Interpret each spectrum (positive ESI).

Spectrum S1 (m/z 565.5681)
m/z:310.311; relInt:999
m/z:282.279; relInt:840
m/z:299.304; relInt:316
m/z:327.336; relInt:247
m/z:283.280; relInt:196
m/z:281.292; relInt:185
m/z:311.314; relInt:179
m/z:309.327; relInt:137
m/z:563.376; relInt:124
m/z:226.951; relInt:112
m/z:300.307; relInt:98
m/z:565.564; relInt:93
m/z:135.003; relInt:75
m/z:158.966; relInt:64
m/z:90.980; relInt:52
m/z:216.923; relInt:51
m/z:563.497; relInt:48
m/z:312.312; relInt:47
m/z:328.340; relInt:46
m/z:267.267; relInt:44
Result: Ion C36H73N2O2+, likely [M+H]+ of C36H72N2O2; structure open. Confidence 0.97. Observed at 13.1 min.
Possible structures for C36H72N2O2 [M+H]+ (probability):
N-[2-(hexadecanoylamino)ethyl]octadecanamide, CCCCCCCCCCCCCCCCCC(=O)NCCNC(=O)CCCCCCCCCCCCCCC, p=0.61
other, p=0.39

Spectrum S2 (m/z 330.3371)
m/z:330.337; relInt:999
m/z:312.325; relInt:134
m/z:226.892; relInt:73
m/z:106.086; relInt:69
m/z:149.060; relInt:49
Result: Ion formula C20H44NO2+; adduct and structure open. Confidence 0.94. Observed at 7.1 min.

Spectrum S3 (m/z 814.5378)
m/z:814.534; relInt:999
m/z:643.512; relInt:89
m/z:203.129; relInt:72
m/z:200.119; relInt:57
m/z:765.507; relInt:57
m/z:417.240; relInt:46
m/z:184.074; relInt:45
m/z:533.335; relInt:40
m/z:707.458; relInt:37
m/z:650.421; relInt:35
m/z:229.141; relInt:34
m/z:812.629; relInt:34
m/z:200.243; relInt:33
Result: The ion is best explained as C47H77NO8P+. Observed at 10.6 min.

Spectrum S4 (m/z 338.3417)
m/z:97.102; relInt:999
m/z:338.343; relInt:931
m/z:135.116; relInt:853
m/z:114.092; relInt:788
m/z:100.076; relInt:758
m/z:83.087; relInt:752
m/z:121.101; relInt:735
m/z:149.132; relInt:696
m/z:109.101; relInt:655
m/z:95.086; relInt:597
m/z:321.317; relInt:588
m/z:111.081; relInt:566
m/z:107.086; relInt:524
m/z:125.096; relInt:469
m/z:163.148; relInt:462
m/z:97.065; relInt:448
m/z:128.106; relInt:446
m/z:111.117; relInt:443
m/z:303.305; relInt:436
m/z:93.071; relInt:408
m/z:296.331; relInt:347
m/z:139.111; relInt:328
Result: C22H43NO, seen as [M+H]+: FA 22:1 amide. Class: fatty acid amide. Observed at 9.7 min.

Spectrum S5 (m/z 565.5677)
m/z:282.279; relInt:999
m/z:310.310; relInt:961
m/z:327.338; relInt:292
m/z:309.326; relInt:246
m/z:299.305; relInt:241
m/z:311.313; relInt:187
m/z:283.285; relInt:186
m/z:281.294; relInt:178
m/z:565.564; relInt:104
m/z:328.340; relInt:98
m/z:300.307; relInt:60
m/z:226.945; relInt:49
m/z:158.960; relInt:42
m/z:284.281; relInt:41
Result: Fragments: 327.338 C20H43N2O+, 310.310 C20H40NO+, 309.326 C20H41N2+, 282.279 C18H36NO+. Ion C36H73N2O2+, likely [M+H]+ of C36H72N2O2; structure open. Class: Fatty Acyls. Confidence 0.99. Observed at 13.1 min.
Possible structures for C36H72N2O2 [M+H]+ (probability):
N-[2-(hexadecanoylamino)ethyl]octadecanamide, CCCCCCCCCCCCCCCCCC(=O)NCCNC(=O)CCCCCCCCCCCCCCC, p=0.62
other, p=0.38

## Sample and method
MS platform: maXis
This injection: run type: blank; method: C18 RP-UHPLC, positive mode, maXis Impact
Data set: GFOP - Food - Plate8 normalLQ
Tags: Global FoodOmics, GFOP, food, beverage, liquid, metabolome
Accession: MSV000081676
